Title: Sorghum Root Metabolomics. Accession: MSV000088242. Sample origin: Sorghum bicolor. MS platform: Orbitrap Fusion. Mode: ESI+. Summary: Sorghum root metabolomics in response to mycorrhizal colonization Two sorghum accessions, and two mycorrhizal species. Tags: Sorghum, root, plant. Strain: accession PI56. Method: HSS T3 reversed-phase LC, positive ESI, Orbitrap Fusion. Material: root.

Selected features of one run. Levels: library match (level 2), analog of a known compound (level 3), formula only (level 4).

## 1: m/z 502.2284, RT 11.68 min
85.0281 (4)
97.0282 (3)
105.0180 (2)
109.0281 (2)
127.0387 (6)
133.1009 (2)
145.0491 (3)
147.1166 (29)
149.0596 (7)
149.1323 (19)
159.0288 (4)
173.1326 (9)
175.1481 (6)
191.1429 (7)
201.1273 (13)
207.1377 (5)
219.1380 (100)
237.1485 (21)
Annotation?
C23H36NO11+; most likely C23H32O11 as [M+NH4]+. No structure assigned. Estimated probability 0.98.
Peaks:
127.0387 C6H7O3+
147.1166 C11H15+
149.0596 C9H9O2+
149.1323 C11H17+
173.1326 C13H17+
175.1481 C13H19+
191.1429 C13H19O+
201.1273 C14H17O+
207.1377 C13H19O2+
219.1380 C14H19O2+
237.1485 C14H21O3+

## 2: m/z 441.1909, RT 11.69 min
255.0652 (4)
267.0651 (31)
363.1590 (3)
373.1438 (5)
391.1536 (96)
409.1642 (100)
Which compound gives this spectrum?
C25H29O7+; most likely C25H28O7 as [M+H]+. No structure assigned. Estimated probability 0.89.
Peaks:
267.0651 C16H11O4+
391.1536 C24H23O5+ loss of CH6O2
409.1642 C24H25O6+ loss of CH4O

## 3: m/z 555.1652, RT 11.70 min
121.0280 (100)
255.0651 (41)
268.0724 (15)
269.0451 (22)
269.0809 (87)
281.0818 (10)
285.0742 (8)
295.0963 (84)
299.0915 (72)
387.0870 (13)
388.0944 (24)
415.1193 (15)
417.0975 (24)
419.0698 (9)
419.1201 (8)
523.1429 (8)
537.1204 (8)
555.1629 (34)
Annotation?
Unassigned.

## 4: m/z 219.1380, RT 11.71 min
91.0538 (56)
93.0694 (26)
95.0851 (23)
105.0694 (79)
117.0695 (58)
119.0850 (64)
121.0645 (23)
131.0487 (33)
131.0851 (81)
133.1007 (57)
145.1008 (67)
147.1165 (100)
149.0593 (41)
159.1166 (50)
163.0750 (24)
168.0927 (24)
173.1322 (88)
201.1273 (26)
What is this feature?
Composition C14H19O2+; not identified further. Estimated probability 1.00. Possibly an in-source product of 1.
Peaks:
91.0538 C7H7+
93.0694 C7H9+
95.0851 C7H11+
105.0694 C8H9+
117.0695 C9H9+
119.0850 C9H11+
121.0645 C8H9O+ loss of C6H10O
131.0487 C9H7O+ loss of C5H12O
131.0851 C10H11+ loss of C4H8O2
133.1007 C10H13+ loss of C4H6O2
145.1008 C11H13+ loss of C3H6O2
147.1165 C11H15+ loss of C3H4O2
149.0593 C9H9O2+ loss of C5H10
159.1166 C12H15+ loss of C2H4O2
163.0750 C10H11O2+ loss of C4H8
168.0927 C13H12+•
173.1322 C13H17+ loss of CH2O2
201.1273 C14H17O+ loss of H2O

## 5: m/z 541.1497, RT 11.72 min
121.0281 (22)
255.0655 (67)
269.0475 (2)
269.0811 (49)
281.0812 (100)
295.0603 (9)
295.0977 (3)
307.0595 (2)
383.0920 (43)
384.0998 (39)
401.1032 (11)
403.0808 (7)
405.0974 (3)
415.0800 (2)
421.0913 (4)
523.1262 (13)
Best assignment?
Unassigned.

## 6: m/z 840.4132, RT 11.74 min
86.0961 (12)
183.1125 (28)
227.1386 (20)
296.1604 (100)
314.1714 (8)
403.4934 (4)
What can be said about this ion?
Not annotated.

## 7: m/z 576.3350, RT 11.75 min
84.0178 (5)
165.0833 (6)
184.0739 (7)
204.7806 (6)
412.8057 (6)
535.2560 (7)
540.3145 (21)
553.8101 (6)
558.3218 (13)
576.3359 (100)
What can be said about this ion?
No confident match or formula.

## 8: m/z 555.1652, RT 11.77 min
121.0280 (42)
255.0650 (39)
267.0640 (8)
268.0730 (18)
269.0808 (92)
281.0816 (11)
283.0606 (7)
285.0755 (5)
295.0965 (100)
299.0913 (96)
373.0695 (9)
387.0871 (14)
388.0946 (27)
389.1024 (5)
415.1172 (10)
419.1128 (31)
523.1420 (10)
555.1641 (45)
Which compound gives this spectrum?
No annotation.

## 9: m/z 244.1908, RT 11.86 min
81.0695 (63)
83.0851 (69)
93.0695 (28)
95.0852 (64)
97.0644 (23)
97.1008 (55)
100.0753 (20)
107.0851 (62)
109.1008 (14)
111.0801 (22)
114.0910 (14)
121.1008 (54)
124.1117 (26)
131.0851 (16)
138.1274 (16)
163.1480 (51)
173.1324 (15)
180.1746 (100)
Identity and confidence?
Composition C13H26NO3+; not identified further. Likely class: Fatty Acyls. Estimated probability 1.00.
Peaks:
81.0695 C6H9+
83.0851 C6H11+
93.0695 C7H9+
95.0852 C7H11+
97.0644 C6H9O+
97.1008 C7H13+
100.0753 C5H10NO+
107.0851 C8H11+
109.1008 C8H13+
111.0801 C7H11O+
114.0910 C6H12NO+
121.1008 C9H13+
124.1117 C8H14N+
131.0851 C10H11+
138.1274 C9H16N+
163.1480 C12H19+ loss of CH7NO3
173.1324 C13H17+ loss of H9NO3
180.1746 C12H22N+ loss of CH2O2 + H2O

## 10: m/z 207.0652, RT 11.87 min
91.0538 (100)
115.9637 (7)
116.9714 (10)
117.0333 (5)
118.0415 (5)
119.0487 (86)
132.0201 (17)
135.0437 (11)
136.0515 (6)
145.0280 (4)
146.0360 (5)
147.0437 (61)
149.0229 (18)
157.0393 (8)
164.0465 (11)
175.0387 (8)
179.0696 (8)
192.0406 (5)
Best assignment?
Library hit: Sinapic acid; C11H12O5; [M+H-H2O]+; COc1cc(C=CC(=O)O)cc(OC)c1O. Stereochemistry is not determined. Belongs to Cinnamic acids and derivatives.
Peaks:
91.0538 C7H7+ benzyl/tropylium
117.0333 C8H5O+ loss of C3H6O3
119.0487 C8H7O+ loss of C3H4O3
135.0437 C8H7O2+ loss of C3H4O2
145.0280 C9H5O2+ loss of C2H6O2
147.0437 C9H7O2+ coumaroyl acylium
149.0229 C8H5O3+ loss of C3H6O
164.0465 C9H8O3+•
175.0387 C10H7O3+ loss of CH4O
179.0696 C10H11O3+ loss of CO

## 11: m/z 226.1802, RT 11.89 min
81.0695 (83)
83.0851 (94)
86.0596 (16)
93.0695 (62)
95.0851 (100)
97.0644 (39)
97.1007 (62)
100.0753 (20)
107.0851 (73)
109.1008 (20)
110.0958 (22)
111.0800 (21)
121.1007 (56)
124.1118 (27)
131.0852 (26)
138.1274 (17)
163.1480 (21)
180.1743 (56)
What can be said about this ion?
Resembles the [M+H-H2O]+ spectrum of Brassylic acid (O=C(O)CCCCCCCCCCCC(=O)O, m/z 227.1642); the precursor differs by +HN -O. Ion formula C13H24NO2+. Probably O replaced by NH (such as acid to amide); the site is not known. The scaffold is a hypothesis.
Peaks:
81.0695 C6H9+
83.0851 C6H11+
93.0695 C7H9+
95.0851 C7H11+
97.0644 C6H9O+
97.1007 C7H13+
100.0753 C5H10NO+
107.0851 C8H11+
109.1008 C8H13+
110.0958 C7H12N+
111.0800 C7H11O+
121.1007 C9H13+
124.1118 C8H14N+
131.0852 C10H11+ loss of C3H13NO2
138.1274 C9H16N+ loss of C4H8O2
163.1480 C12H19+ loss of CH5NO2
180.1743 C12H22N+ loss of CH2O2

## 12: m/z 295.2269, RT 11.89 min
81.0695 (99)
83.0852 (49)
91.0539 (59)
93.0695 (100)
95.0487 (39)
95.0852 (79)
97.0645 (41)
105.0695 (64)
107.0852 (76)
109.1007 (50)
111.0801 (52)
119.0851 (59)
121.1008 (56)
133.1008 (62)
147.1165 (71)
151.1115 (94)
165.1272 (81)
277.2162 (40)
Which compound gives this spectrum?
Composition C18H31O3+; not identified further. Estimated probability 1.00.
Peaks:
81.0695 C6H9+
83.0852 C6H11+
91.0539 C7H7+
93.0695 C7H9+
95.0487 C6H7O+
95.0852 C7H11+
97.0645 C6H9O+
105.0695 C8H9+
107.0852 C8H11+
109.1007 C8H13+
111.0801 C7H11O+
119.0851 C9H11+
121.1008 C9H13+
133.1008 C10H13+
147.1165 C11H15+
151.1115 C10H15O+
165.1272 C11H17O+
277.2162 C18H29O2+ loss of H2O

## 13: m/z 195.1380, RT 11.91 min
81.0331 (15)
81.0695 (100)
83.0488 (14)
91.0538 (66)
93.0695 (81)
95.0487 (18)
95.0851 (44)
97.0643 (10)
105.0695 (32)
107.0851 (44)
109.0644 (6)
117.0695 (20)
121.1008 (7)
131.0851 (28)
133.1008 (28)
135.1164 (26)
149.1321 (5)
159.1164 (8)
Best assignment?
Composition C12H19O2+; not identified further. Estimated probability 1.00.
Peaks:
81.0331 C5H5O+
81.0695 C6H9+
83.0488 C5H7O+
91.0538 C7H7+
93.0695 C7H9+
95.0487 C6H7O+
95.0851 C7H11+
97.0643 C6H9O+ loss of C6H10O
105.0695 C8H9+ loss of C4H10O2
107.0851 C8H11+ loss of C4H8O2
109.0644 C7H9O+ loss of C5H10O
117.0695 C9H9+ loss of C3H10O2
121.1008 C9H13+ loss of C3H6O2
131.0851 C10H11+ loss of C2H8O2
133.1008 C10H13+ loss of C2H6O2
135.1164 C10H15+ loss of C2H4O2
149.1321 C11H17+ loss of CH2O2
159.1164 C12H15+ loss of 2 H2O

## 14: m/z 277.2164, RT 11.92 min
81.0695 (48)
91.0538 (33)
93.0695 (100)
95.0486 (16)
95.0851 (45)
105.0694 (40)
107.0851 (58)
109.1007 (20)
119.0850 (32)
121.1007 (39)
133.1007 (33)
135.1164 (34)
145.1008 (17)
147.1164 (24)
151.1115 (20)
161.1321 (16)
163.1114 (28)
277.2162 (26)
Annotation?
Composition C18H29O2+; not identified further. Estimated probability 1.00. May be an in-source fragment of 12.
Peaks:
81.0695 C6H9+
91.0538 C7H7+
93.0695 C7H9+
95.0486 C6H7O+
95.0851 C7H11+
105.0694 C8H9+
107.0851 C8H11+
109.1007 C8H13+
119.0850 C9H11+
121.1007 C9H13+
133.1007 C10H13+
135.1164 C10H15+
145.1008 C11H13+
147.1164 C11H15+
151.1115 C10H15O+
161.1321 C12H17+
163.1114 C11H15O+
277.2162 C18H29O2+ precursor

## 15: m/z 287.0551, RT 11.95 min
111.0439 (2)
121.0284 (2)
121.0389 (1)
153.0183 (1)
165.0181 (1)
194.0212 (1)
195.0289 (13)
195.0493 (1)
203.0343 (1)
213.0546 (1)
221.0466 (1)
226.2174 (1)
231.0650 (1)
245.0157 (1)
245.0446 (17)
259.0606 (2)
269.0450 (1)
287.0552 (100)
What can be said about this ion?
Composition C15H11O6+; not identified further. Estimated probability 1.00.
Peaks:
121.0284 C7H5O2+
153.0183 C7H5O4+
165.0181 C8H5O4+
195.0289 C9H7O5+ loss of C6H4O
231.0650 C13H11O4+ loss of C2O2
245.0446 C13H9O5+ loss of C2H2O
287.0552 C15H11O6+ precursor

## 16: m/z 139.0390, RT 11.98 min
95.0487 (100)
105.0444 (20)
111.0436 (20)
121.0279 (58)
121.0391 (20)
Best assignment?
C7H7O3+; most likely C7H6O3 as [M+H]+. No structure assigned. Likely class: Benzene and substituted derivatives. Estimated probability 1.00.
Candidates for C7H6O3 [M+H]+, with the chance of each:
4-Hydroxybenzoic acid, O=C(O)c1ccc(O)cc1: 0.23
3-hydroxybenzoic acid, O=C(O)c1cccc(O)c1: 0.12
Salicylic acid, O=C(O)c1ccccc1O: 0.03
none of these: 0.62
Peaks:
95.0487 C6H7O+ loss of CO2
111.0436 C6H7O2+ loss of CO
121.0279 C7H5O2+ loss of H2O

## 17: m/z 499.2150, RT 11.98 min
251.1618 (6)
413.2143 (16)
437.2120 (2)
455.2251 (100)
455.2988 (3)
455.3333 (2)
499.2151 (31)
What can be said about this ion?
C22H36NaO11+; most likely C22H36O11 as [M+Na]+. No structure assigned. Estimated probability 0.92.
Peaks:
251.1618 C13H24NaO3+
413.2143 C19H34NaO8+ loss of C3H2O3
455.2251 C21H36NaO9+ loss of CO2
499.2151 C22H36NaO11+ precursor

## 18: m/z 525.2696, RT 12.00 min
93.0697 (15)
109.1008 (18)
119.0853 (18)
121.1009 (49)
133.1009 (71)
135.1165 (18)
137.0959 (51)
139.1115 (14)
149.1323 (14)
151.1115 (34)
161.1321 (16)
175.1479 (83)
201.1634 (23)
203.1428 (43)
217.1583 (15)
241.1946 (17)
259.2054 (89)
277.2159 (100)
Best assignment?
Composition C27H41O10+; not identified further. Estimated probability 0.92.
Peaks:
93.0697 C7H9+
109.1008 C8H13+
119.0853 C9H11+
121.1009 C9H13+
133.1009 C10H13+
135.1165 C10H15+
137.0959 C9H13O+
139.1115 C9H15O+
149.1323 C11H17+
151.1115 C10H15O+
161.1321 C12H17+
175.1479 C13H19+
201.1634 C15H21+
203.1428 C14H19O+
217.1583 C15H21O+
241.1946 C18H25+
259.2054 C18H27O+
277.2159 C18H29O2+

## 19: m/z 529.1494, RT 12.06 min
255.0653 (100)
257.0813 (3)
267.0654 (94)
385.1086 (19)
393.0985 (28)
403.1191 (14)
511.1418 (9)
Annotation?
C30H25O9+; most likely C30H24O9 as [M+H]+. No structure assigned. Estimated probability 0.96.
Candidates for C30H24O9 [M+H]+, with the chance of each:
Mahuannin D, Oc1ccc(C2Oc3c(c(O)cc4c3C3CC(c5ccc(O)cc5)(Oc5cc(O)cc(O)c53)O4)CC2O)cc1: 0.26
Oc1ccc(C2Oc3c(cc(O)c4c3C3CC(c5ccc(O)cc5)(Oc5cc(O)cc(O)c53)O4)CC2O)cc1 (in silico): 0.06
none of these: 0.68
Peaks:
255.0653 C15H11O4+
267.0654 C16H11O4+

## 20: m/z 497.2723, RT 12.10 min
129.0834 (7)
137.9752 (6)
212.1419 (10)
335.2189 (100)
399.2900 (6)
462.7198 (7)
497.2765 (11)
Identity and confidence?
No confident match or formula.
